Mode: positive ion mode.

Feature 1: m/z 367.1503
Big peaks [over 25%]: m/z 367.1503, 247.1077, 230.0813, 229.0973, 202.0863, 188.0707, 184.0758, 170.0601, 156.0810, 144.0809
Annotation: Level 4: C17H22N2O7 | [M+H]+. Observed at 34 s.
Peaks:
- 367.1503: precursor
- 247.1077: C13H15N2O3+ (C4H8O4 lost)
- 230.0813: C13H12NO3+ (C4H11NO4 lost)
- 229.0973: C13H13N2O2+ (C4H10O5 lost)
- 202.0863: C12H12NO2+ (C5H11NO5 lost)
- 188.0707: C11H10NO2+ (C6H13NO5 lost)
- 184.0758: C12H10NO+ (C5H13NO6 lost)
- 170.0601: C11H8NO+ (C6H15NO6 lost)
- 156.0810: C11H10N+
- 144.0809: C10H10N+

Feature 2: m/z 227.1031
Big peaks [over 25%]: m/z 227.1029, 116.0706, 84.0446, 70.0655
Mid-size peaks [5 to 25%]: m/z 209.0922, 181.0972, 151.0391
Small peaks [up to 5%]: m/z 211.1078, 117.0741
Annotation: Neutral formula C10H14N2O4 ([M+H]+); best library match PyroGlu-Pro, SMILES C1CC(C(=O)N2CCCC2C(=O)O)NC1=O. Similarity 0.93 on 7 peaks. Observed at 35 s.
Peaks:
- 227.1029: precursor
- 209.0922: C10H13N2O3+ (H2O lost)
- 181.0972: C9H13N2O2+ (CH2O2 lost)
- 116.0706: C5H10NO2+ (C5H5NO2 lost)
- 84.0446: C4H6NO+ from *C1CCC(=O)N1
- 70.0655: C4H8N+ pyrrolinium (proline/pyrrolidine immonium)

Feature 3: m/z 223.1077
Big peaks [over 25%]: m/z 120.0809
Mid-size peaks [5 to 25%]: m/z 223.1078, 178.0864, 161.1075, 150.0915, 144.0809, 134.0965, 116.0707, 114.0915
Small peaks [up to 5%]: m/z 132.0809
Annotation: Composition C11H15N2O3+; not identified further. (p = 1.00). Observed at 36 s.
Peaks:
- 223.1078: precursor
- 178.0864: C10H12NO2+ (CH3NO lost)
- 161.1075: C10H13N2+ (CH2O3 lost)
- 150.0915: C9H12NO+ (C2H3NO2 lost)
- 144.0809: C10H10N+ (CH5NO3 lost)
- 134.0965: C9H12N+ (C2H3NO3 lost)
- 132.0809: C9H10N+ (C2H5NO3 lost)
- 120.0809: C8H10N+ (C3H5NO3 lost)
- 116.0707: C5H10NO2+ (C6H5NO lost)
- 114.0915: C6H12NO+ (C5H3NO2 lost)

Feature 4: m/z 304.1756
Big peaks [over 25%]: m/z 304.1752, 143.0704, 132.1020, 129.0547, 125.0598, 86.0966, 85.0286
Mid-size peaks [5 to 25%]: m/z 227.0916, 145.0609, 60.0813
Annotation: Fragments are those of a acylcarnitine. Mass fits CAR 7:1;O2, C14H25NO6, as [M+H]+. Observed at 37 s.
Peaks:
- 304.1752: precursor
- 227.0916: C11H15O5+ (C3H11NO lost)
- 143.0704: C7H11O3+ (C7H15NO3 lost)
- 132.1020: C6H14NO2+ (C8H12O4 lost)
- 129.0547: C6H9O3+ (C8H17NO3 lost)
- 125.0598: C7H9O2+ (C7H17NO4 lost)
- 86.0966: C5H12N+
- 85.0286: C4H5O2+
- 60.0813: C3H10N+

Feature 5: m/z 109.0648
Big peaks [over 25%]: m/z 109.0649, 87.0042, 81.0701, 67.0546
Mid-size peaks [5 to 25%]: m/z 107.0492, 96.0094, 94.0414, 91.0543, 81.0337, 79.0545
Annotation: Composition C7H9O+; not identified further. (p = 1.00). Observed at 38 s.
Peaks:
- 109.0649: precursor
- 94.0414: C6H6O+•
- 91.0543: C7H7+ (H2O lost)
- 81.0701: C6H9+ (CO lost)
- 81.0337: C5H5O+ (C2H4 lost)
- 79.0545: C6H7+ (CH2O lost)
- 67.0546: C5H7+ (C2H2O lost)

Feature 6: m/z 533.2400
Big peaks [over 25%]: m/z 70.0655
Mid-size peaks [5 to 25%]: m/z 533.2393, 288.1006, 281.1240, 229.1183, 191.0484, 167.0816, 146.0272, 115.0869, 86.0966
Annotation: C21H37N6O8S+; most likely C21H36N6O8S as [M+H]+. No structure assigned. (p = 0.98). Observed at 41 s.
Peaks:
- 533.2393: precursor
- 229.1183: C10H17N2O4+
- 167.0816: C8H11N2O2+
- 146.0272: C5H8NO2S+
- 115.0869: C5H11N2O+
- 86.0966: C5H12N+
- 70.0655: C4H8N+

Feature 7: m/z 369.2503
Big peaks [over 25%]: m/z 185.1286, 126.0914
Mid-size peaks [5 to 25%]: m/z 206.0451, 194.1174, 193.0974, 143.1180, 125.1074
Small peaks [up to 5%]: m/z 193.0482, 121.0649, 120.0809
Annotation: Composition C18H33N4O4+; not identified further. (p = 0.95). Observed at 41 s.
Peaks:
- 194.1174: C11H16NO2+ (C7H17N3O2 lost)
- 193.0974: C10H13N2O2+ (C8H20N2O2 lost)
- 185.1286: C9H17N2O2+ (C9H16N2O2 lost)
- 143.1180: C7H15N2O+
- 126.0914: C7H12NO+
- 125.1074: C7H13N2+
- 121.0649: C8H9O+

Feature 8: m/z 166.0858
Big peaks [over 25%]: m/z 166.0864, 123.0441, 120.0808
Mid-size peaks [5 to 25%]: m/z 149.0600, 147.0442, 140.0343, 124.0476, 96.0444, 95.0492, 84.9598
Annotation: C9H12NO2+; most likely C9H11NO2 as [M+H]+. No structure assigned. (p = 0.90). Observed at 42 s.
Peaks:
- 166.0864: precursor
- 149.0600: C9H9O2+ (NH3 lost)
- 123.0441: C7H7O2+ (C2H5N lost)
- 120.0808: C8H10N+ (CH2O2 lost)
- 96.0444: C5H6NO+ (C4H6O lost)
- 95.0492: C6H7O+ (C3H5NO lost)
Structure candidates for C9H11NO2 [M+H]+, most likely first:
- Phenylalanine, NC(Cc1ccccc1)C(=O)O, p=10%
- other, p=90%

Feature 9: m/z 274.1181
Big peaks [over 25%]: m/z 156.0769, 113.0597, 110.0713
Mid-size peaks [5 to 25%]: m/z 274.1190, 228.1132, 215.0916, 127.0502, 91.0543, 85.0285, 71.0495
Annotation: Level 3: C14H15N3O3 | [M+H]+ | O=C(Cc1ccccc1)NC(Cc1cnc[nH]1)C(=O)O or isomer. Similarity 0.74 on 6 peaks. Observed at 43 s.
Peaks:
- 274.1190: precursor
- 228.1132: C13H14N3O+ (CH2O2 lost)
- 156.0769: C6H10N3O2+ (C8H6O lost)
- 110.0713: C5H8N3+ (C9H8O3 lost)
- 91.0543: C7H7+ (C7H9N3O3 lost)

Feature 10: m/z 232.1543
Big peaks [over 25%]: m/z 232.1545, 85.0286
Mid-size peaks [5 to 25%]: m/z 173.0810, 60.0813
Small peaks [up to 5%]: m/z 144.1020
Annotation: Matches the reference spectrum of CAR 4:0: C11H22NO4, ion [M]+. The spectrum gives chain length, not branching or attachment site. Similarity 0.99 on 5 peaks. Observed at 44 s.
Peaks:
- 232.1545: precursor
- 173.0810: C8H13O4+ (C3H9N lost)
- 144.1020: C7H14NO2+ (C4H8O2 lost)
- 85.0286: C4H5O2+ (C7H17NO2 lost)
- 60.0813: C3H10N+ (C8H12O4 lost)

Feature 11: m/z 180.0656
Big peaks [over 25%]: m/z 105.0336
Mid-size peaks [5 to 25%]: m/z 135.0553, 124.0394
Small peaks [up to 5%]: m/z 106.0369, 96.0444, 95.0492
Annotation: Composition C9H10NO3+; not identified further. (p = 1.00). Observed at 45 s.
Peaks:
- 124.0394: C6H6NO2+ (C3H4O lost)
- 105.0336: C7H5O+ (C2H5NO2 lost)

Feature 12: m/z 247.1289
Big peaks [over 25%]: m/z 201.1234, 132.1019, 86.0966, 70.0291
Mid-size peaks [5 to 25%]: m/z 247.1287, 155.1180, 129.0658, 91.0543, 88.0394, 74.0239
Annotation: C10H19N2O5+; most likely C10H18N2O5 as [M+H]+. No structure assigned. (p = 0.97). Observed at 45 s.
Peaks:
- 247.1287: precursor
- 201.1234: C9H17N2O3+ (CH2O2 lost)
- 155.1180: C8H15N2O+ (C2H4O4 lost)
- 132.1019: C6H14NO2+ (C4H5NO3 lost)
- 129.0658: C5H9N2O2+ (C5H10O3 lost)
- 91.0543: C7H7+ (C3H12N2O5 lost)
- 88.0394: C3H6NO2+ (C7H13NO3 lost)
- 86.0966: C5H12N+ (C5H7NO5 lost)
- 74.0239: C2H4NO2+ (C8H15NO3 lost)
- 70.0291: C3H4NO+ (C7H15NO4 lost)
Structure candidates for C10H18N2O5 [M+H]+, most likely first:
- beta-Aspartylleucine, CC(C)CC(NC(=O)CC(N)C(=O)O)C(=O)O, p=43%
- Asp-Ile, CCC(C)C(NC(=O)C(N)CC(=O)O)C(=O)O, p=3%
- other, p=54%

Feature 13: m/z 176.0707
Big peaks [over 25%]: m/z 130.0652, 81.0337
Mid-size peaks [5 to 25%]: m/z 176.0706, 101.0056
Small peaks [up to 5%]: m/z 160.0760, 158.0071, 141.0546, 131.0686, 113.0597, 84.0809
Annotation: Composition C10H10NO2+; not identified further. (p = 1.00). Observed at 45 s.
Peaks:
- 176.0706: precursor
- 130.0652: C9H8N+ (CH2O2 lost)
- 81.0337: C5H5O+ (C5H5NO lost)

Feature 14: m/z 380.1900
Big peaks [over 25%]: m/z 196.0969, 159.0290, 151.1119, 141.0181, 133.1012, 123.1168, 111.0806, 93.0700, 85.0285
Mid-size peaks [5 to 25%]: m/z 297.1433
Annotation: Composition C16H30NO9+; not identified further. (p = 0.98). Observed at 46 s.
Peaks:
- 196.0969: C10H14NO3+ (C6H16O6 lost)
- 159.0290: C6H7O5+
- 151.1119: C10H15O+
- 141.0181: C6H5O4+
- 133.1012: C10H13+
- 123.1168: C9H15+
- 111.0806: C7H11O+
- 93.0700: C7H9+
- 85.0285: C4H5O2+

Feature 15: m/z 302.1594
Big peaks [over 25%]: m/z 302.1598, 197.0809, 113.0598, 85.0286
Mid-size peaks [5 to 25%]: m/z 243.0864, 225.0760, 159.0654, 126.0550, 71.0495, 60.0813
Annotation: [M+H]+ of CAR 7:2;O2, C14H23NO6 (rule-based lipid annotation). Only the carbons, unsaturation and extra oxygens of the chain are known. Observed at 47 s.
Peaks:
- 302.1598: precursor
- 243.0864: C11H15O6+ (C3H9N lost)
- 225.0760: C11H13O5+ (C3H11NO lost)
- 197.0809: C10H13O4+ (C4H11NO2 lost)
- 159.0654: C7H11O4+ (C7H13NO2 lost)
- 126.0550: C6H8NO2+ (C8H16O4 lost)
- 113.0598: C6H9O2+ (C8H15NO4 lost)
- 85.0286: C4H5O2+
- 71.0495: C4H7O+
- 60.0813: C3H10N+

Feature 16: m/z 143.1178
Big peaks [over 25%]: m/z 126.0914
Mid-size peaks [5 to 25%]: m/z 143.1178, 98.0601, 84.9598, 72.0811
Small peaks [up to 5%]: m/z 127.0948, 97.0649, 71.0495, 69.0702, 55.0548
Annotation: Composition C7H15N2O+; not identified further. (p = 1.00). Observed at 48 s.
Peaks:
- 143.1178: precursor
- 126.0914: C7H12NO+ (NH3 lost)
- 98.0601: C5H8NO+ (C2H7N lost)
- 72.0811: C4H10N+ (C3H5NO lost)
- 71.0495: C4H7O+ (C3H8N2 lost)

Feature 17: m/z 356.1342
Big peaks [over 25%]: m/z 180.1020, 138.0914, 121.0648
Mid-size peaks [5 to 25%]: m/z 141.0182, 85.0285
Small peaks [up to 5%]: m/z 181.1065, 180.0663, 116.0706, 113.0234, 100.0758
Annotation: C16H22NO8+; most likely C16H21NO8 as [M+H]+. No structure assigned. (p = 1.00). Observed at 49 s.
Peaks:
- 180.1020: C10H14NO2+ (C6H8O6 lost)
- 180.0663: C9H10NO3+ (C7H12O5 lost)
- 141.0182: C6H5O4+
- 138.0914: C8H12NO+
- 121.0648: C8H9O+
- 85.0285: C4H5O2+
Structure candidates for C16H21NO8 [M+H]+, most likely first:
- CC(=O)NCCc1ccc(OC2OC(C(=O)O)C(O)C(O)C2O)cc1 (in silico), p=21%
- other, p=79%

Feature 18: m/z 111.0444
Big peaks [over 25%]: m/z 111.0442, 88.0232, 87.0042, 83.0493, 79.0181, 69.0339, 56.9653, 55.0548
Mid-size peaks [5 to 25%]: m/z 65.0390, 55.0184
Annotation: Composition C6H7O2+; not identified further. May be an in-source fragment. (p = 1.00). Observed at 50 s.
Peaks:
- 111.0442: precursor
- 83.0493: C5H7O+ (CO lost)
- 79.0181: C5H3O+ (CH4O lost)
- 69.0339: C4H5O+ (C2H2O lost)
- 65.0390: C5H5+ (CH2O2 lost)
- 55.0548: C4H7+ (C2O2 lost)
- 55.0184: C3H3O+ (C3H4O lost)

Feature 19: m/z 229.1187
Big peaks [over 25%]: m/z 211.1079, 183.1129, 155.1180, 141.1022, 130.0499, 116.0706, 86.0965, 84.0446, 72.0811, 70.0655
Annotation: Composition C10H17N2O4+; not identified further. Class: Carboxylic acids and derivatives. (p = 1.00). Observed at 50 s.
Peaks:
- 211.1079: C10H15N2O3+ (H2O lost)
- 183.1129: C9H15N2O2+ (CH2O2 lost)
- 155.1180: C8H15N2O+ (C2H2O3 lost)
- 141.1022: C7H13N2O+ (C3H4O3 lost)
- 130.0499: C5H8NO3+ (C5H9NO lost)
- 116.0706: C5H10NO2+ (C5H7NO2 lost)
- 86.0965: C5H12N+ (C5H5NO4 lost)
- 84.0446: C4H6NO+ (C6H11NO3 lost)
- 72.0811: C4H10N+ (C6H7NO4 lost)
- 70.0655: C4H8N+ (C6H9NO4 lost)
Structure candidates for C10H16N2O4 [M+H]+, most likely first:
- Pyroglutamylvaline, CC(C)C(NC(=O)C1CCC(=O)N1)C(=O)O, p=29%
- 3-(3,6-dioxo-5-propan-2-ylpiperazin-2-yl)propanoic acid, CC(C)C1NC(=O)C(CCC(=O)O)NC1=O, p=7%
- other, p=64%

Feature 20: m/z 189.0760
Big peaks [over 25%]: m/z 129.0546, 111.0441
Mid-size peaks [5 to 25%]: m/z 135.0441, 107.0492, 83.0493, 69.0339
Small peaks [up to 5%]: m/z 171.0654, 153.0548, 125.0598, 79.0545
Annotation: Composition C8H13O5+; not identified further. (p = 1.00). Observed at 51 s.
Peaks:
- 153.0548: C8H9O3+ (2 H2O lost)
- 135.0441: C8H7O2+ (3 H2O lost)
- 129.0546: C6H9O3+ (C2H4O2 lost)
- 111.0441: C6H7O2+ (C2H6O3 lost)
- 107.0492: C7H7O+ (CH6O4 lost)
- 83.0493: C5H7O+ (C3H6O4 lost)
- 79.0545: C6H7+ (C2H6O5 lost)
- 69.0339: C4H5O+ (C4H8O4 lost)

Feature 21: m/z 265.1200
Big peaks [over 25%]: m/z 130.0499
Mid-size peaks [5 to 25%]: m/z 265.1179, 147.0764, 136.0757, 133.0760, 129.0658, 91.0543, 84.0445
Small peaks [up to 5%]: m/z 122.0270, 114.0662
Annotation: [M+H]+ of C13H16N2O4: Phenylacetylglutamine, NC(=O)CCC(NC(=O)Cc1ccccc1)C(=O)O. (p = 0.94). Observed at 51 s.
Peaks:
- 265.1179: precursor
- 147.0764: C5H11N2O3+ from *NC(CCC(N)=O)C(=O)O
- 136.0757: C8H10NO+ from *NC(=O)Cc1ccccc1
- 133.0760: C8H9N2+ (C5H8O4 lost)
- 130.0499: C5H8NO3+ from *C(CCC(N)=O)C(=O)O
- 129.0658: C5H9N2O2+ (C8H8O2 lost)
- 91.0543: C7H7+ benzyl/tropylium
- 84.0445: C4H6NO+ (C9H11NO3 lost)
Structure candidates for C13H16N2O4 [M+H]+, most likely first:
- Phenylacetylglutamine, NC(=O)CCC(NC(=O)Cc1ccccc1)C(=O)O, p=94%
- other, p=6%

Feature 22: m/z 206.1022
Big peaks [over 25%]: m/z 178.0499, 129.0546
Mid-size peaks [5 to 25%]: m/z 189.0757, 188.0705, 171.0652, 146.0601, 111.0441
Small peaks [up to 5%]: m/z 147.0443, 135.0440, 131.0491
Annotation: C8H16NO5+; most likely C8H12O5 as [M+NH4]+. No structure assigned. (p = 0.98). Observed at 52 s.
Peaks:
- 189.0757: C8H13O5+ (NH3 lost)
- 171.0652: C8H11O4+ (H2O + NH3 lost)
- 135.0440: C8H7O2+ (H9NO3 lost)
- 129.0546: C6H9O3+ (C2H7NO2 lost)
- 111.0441: C6H7O2+ (C2H9NO3 lost)
Structure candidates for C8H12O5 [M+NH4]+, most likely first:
- 2-[(2S,5R)-5-(carboxymethyl)oxolan-2-yl]acetic acid, O=C(O)CC1CCC(CC(=O)O)O1, p=28%
- other, p=72%

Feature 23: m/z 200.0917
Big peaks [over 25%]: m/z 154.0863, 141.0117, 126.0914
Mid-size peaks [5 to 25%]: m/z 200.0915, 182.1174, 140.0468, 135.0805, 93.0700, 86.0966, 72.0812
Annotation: Composition C9H14NO4+; not identified further. (p = 0.99). Observed at 53 s.
Peaks:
- 200.0915: precursor
- 154.0863: C8H12NO2+ (CH2O2 lost)
- 140.0468: C7H8O3+•
- 126.0914: C7H12NO+ (C2H2O3 lost)
- 93.0700: C7H9+ (C2H5NO4 lost)
- 86.0966: C5H12N+ (C4H2O4 lost)
- 72.0812: C4H10N+ (C5H4O4 lost)

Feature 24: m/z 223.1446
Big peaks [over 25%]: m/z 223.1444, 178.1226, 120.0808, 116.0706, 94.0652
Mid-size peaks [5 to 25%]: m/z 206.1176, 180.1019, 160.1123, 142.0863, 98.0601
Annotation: Composition C12H19N2O2+; not identified further. (p = 0.91). Observed at 55 s.
Peaks:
- 223.1444: precursor
- 206.1176: C12H16NO2+ (NH3 lost)
- 180.1019: C10H14NO2+ (C2H5N lost)
- 178.1226: C11H16NO+ (CH3NO lost)
- 160.1123: C11H14N+ (CH5NO2 lost)
- 142.0863: C7H12NO2+ (C5H7N lost)
- 120.0808: C8H10N+ (C4H9NO2 lost)
- 116.0706: C5H10NO2+ (C7H9N lost)
- 98.0601: C5H8NO+ (C7H11NO lost)
- 94.0652: C6H8N+ (C6H11NO2 lost)

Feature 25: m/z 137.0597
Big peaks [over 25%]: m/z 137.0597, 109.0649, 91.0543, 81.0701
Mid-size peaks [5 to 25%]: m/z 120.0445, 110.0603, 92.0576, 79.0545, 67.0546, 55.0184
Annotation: Composition C8H9O2+; not identified further. (p = 1.00). Observed at 56 s.
Peaks:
- 137.0597: precursor
- 109.0649: C7H9O+ (CO lost)
- 91.0543: C7H7+ (CH2O2 lost)
- 81.0701: C6H9+ (C2O2 lost)
- 79.0545: C6H7+ (C2H2O2 lost)
- 67.0546: C5H7+ (C3H2O2 lost)
- 55.0184: C3H3O+ (C5H6O lost)

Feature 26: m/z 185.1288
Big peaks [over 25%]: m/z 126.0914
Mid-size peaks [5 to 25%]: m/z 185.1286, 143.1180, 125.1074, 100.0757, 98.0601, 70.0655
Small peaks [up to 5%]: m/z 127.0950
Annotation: Composition C9H17N2O2+; not identified further. (p = 1.00). Observed at 57 s.
Peaks:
- 185.1286: precursor
- 143.1180: C7H15N2O+ (C2H2O lost)
- 126.0914: C7H12NO+ (C2H5NO lost)
- 125.1074: C7H13N2+ (C2H4O2 lost)
- 100.0757: C5H10NO+ (C4H7NO lost)
- 98.0601: C5H8NO+ (C4H9NO lost)
- 70.0655: C4H8N+ (C5H9NO2 lost)

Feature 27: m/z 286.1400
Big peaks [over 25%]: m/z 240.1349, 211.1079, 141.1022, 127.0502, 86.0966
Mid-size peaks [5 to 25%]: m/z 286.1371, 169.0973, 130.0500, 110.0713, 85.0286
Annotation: C12H20N3O5+; most likely C12H19N3O5 as [M+H]+. No structure assigned. (p = 0.74). Observed at 59 s.
Peaks:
- 286.1371: precursor
- 240.1349: C11H18N3O3+ (CH2O2 lost)
- 211.1079: C10H15N2O3+ (C2H5NO2 lost)
- 169.0973: C8H13N2O2+ (C4H7NO3 lost)
- 141.1022: C7H13N2O+ (C5H7NO4 lost)
- 130.0500: C5H8NO3+ (C7H12N2O2 lost)
- 127.0502: C5H7N2O2+ (C7H13NO3 lost)
- 110.0713: C5H8N3+ (C7H12O5 lost)
- 86.0966: C5H12N+
- 85.0286: C4H5O2+

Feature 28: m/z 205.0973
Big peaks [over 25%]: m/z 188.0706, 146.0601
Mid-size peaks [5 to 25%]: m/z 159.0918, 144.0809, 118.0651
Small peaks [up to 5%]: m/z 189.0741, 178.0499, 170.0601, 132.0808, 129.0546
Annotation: [M+H]+ of Tryptophan (C11H12N2O2); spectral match. OC(=O)C(N)Cc1c[nH]c2ccccc12 Ambiguous: O=C(O)CNCc1c[nH]c2ccccc12 fits too. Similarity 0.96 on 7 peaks. Observed at 60 s.
Peaks:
- 188.0706: C11H10NO2+ (NH3 lost)
- 170.0601: C11H8NO+ (H2O + NH3 lost)
- 159.0918: C10H11N2+ (CH2O2 lost)
- 146.0601: C9H8NO+ (C2H5NO lost)
- 144.0809: C10H10N+ (CH3NO2 lost)
- 132.0808: C9H10N+ (C2H3NO2 lost)
- 118.0651: C8H8N+ (C3H5NO2 lost)

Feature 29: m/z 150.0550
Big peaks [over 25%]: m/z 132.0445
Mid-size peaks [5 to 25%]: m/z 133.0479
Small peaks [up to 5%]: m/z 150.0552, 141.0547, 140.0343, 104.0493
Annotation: C8H8NO2+; most likely C8H7NO2 as [M+H]+. No structure assigned. (p = 0.96). Observed at 60 s.
Peaks:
- 150.0552: precursor
- 132.0445: C8H6NO+ (H2O lost)
Structure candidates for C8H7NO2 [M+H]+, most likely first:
- 3H-indole-2,3-diol, OC1=Nc2ccccc2C1O, p=35%
- 3-amino-3H-2-benzofuran-1-one, NC1OC(=O)c2ccccc21, p=3%
- 2-methanimidoylbenzoic acid, N=Cc1ccccc1C(=O)O, p=3%
- other, p=59%

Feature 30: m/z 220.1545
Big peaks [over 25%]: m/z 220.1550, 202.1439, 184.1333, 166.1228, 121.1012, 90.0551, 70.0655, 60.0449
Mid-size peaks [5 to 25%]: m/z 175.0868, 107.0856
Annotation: Composition C10H22NO4+; not identified further. (p = 0.99). Observed at 61 s.
Peaks:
- 220.1550: precursor
- 202.1439: C10H20NO3+ (H2O lost)
- 184.1333: C10H18NO2+ (2 H2O lost)
- 166.1228: C10H16NO+ (3 H2O lost)
- 121.1012: C9H13+ (CH9NO4 lost)
- 107.0856: C8H11+ (C2H11NO4 lost)
- 90.0551: C3H8NO2+ (C7H14O2 lost)
- 70.0655: C4H8N+ (C6H14O4 lost)
- 60.0449: C2H6NO+ (C8H16O3 lost)

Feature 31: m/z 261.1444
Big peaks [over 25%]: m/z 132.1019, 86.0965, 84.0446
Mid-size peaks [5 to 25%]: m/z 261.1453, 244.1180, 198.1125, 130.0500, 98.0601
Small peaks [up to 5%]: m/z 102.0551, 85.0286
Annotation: Neutral formula C11H20N2O5 ([M+H]+); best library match gamma-Glutamylleucine, SMILES CC(C)CC(NC(=O)CCC(N)C(=O)O)C(=O)O. Isomers are not excluded. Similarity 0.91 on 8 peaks. Observed at 61 s.
Peaks:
- 261.1453: precursor
- 244.1180: C11H18NO5+ (NH3 lost)
- 198.1125: C10H16NO3+ (CH5NO2 lost)
- 132.1019: C6H14NO2+ (C5H7NO3 lost)
- 130.0500: C5H8NO3+ (C6H13NO2 lost)
- 102.0551: C4H8NO2+ (C7H13NO3 lost)
- 86.0965: C5H12N+ (C6H9NO5 lost)
- 84.0446: C4H6NO+ (C7H15NO4 lost)

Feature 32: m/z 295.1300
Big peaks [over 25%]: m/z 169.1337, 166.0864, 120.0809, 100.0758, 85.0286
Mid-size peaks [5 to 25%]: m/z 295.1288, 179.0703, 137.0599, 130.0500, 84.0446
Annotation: [M+H]+ of C14H18N2O5: Glutamylphenylalanine, NC(CCC(=O)NC(Cc1ccccc1)C(=O)O)C(=O)O. (p = 0.92). Observed at 63 s.
Peaks:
- 295.1288: precursor
- 179.0703: C10H11O3+ (C4H8N2O2 lost)
- 166.0864: C9H12NO2+ from *NC(Cc1ccccc1)C(=O)O
- 137.0599: C8H9O2+ (C6H10N2O3 lost)
- 130.0500: C5H8NO3+ from *C(=O)CCC(N)C(=O)O
- 120.0809: C8H10N+ phenylalanine immonium
- 100.0758: C5H10NO+ (C9H9NO4 lost)
- 85.0286: C4H5O2+
- 84.0446: C4H6NO+
Structure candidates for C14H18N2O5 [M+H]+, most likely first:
- Glutamylphenylalanine, NC(CCC(=O)NC(Cc1ccccc1)C(=O)O)C(=O)O, p=92%
- other, p=8%

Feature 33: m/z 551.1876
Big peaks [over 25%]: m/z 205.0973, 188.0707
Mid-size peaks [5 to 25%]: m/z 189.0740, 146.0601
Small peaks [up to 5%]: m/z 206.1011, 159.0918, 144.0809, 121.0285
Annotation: No confident match or formula. Observed at 64 s.

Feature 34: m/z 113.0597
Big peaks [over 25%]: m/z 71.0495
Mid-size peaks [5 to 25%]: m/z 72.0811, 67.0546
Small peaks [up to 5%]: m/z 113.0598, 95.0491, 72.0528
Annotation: Composition C6H9O2+; not identified further. May be an in-source fragment. (p = 1.00). Observed at 64 s.
Peaks:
- 113.0598: precursor
- 71.0495: C4H7O+ (C2H2O lost)
- 67.0546: C5H7+ (CH2O2 lost)

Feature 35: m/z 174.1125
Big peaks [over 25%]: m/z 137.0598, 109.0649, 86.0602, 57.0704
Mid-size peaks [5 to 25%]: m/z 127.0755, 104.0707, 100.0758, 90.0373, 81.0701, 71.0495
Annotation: C8H16NO3+; most likely C8H15NO3 as [M+H]+. No structure assigned. (p = 0.97). Observed at 66 s.
Peaks:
- 127.0755: C7H11O2+ (CH5NO lost)
- 109.0649: C7H9O+ (CH7NO2 lost)
- 104.0707: C4H10NO2+ (C4H6O lost)
- 100.0758: C5H10NO+ (C3H6O2 lost)
- 86.0602: C4H8NO+ (C4H8O2 lost)
- 81.0701: C6H9+ (C2H7NO3 lost)
- 71.0495: C4H7O+ (C4H9NO2 lost)
- 57.0704: C4H9+ (C4H7NO3 lost)

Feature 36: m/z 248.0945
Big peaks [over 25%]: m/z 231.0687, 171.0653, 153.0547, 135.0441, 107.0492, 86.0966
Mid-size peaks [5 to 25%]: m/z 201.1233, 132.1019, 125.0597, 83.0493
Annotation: Composition C10H18NO4S+; not identified further. (p = 0.99). Observed at 67 s.
Peaks:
- 231.0687: C10H15O4S+ (NH3 lost)
- 171.0653: C8H11O4+ (C2H7NS lost)
- 153.0547: C8H9O3+ (C2H9NOS lost)
- 135.0441: C8H7O2+ (C2H11NO2S lost)
- 125.0597: C7H9O2+ (C3H9NO2S lost)
- 107.0492: C7H7O+ (C3H11NO3S lost)
- 83.0493: C5H7O+ (C5H11NO3S lost)

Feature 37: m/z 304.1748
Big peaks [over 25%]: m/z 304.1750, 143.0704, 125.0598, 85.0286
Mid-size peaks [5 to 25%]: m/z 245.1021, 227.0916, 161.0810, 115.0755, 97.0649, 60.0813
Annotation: Fragments are those of a acylcarnitine. Mass fits CAR 7:1;O2, C14H25NO6, as [M+H]+. Only the carbons, unsaturation and extra oxygens of the chain are known. Observed at 68 s.
Peaks:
- 304.1750: precursor
- 245.1021: C11H17O6+ (C3H9N lost)
- 227.0916: C11H15O5+ (C3H11NO lost)
- 161.0810: C7H13O4+ (C7H13NO2 lost)
- 143.0704: C7H11O3+ (C7H15NO3 lost)
- 125.0598: C7H9O2+ (C7H17NO4 lost)
- 115.0755: C6H11O2+ (C8H15NO4 lost)
- 97.0649: C6H9O+
- 85.0286: C4H5O2+
- 60.0813: C3H10N+

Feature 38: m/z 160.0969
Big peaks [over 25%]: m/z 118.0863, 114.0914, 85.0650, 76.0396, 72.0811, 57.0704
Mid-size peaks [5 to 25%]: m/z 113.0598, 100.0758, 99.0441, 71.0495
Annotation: C7H14NO3+; most likely C7H13NO3 as [M+H]+. No structure assigned. (p = 0.97). Observed at 69 s.
Peaks:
- 118.0863: C5H12NO2+ (C2H2O lost)
- 114.0914: C6H12NO+ (CH2O2 lost)
- 113.0598: C6H9O2+ (CH5NO lost)
- 100.0758: C5H10NO+ (C2H4O2 lost)
- 99.0441: C5H7O2+ (C2H7NO lost)
- 85.0650: C5H9O+ (C2H5NO2 lost)
- 76.0396: C2H6NO2+ (C5H8O lost)
- 72.0811: C4H10N+ (C3H4O3 lost)
- 71.0495: C4H7O+ (C3H7NO2 lost)
- 57.0704: C4H9+ (C3H5NO3 lost)
Structure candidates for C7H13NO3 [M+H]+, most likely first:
- Gly-C5:0, CCCCC(=O)NCC(=O)O, p=17%
- Isovalerylglycine, CC(C)CC(=O)NCC(=O)O, p=8%
- other, p=75%

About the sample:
Species: Homo sapiens
Instrument: Q Exactive
This injection: extract: methanol; clinical group: healthy; method: C18 positive ESI, Q Exactive; material: urine
Dataset: Amerindians UrbanizationGradient
MassIVE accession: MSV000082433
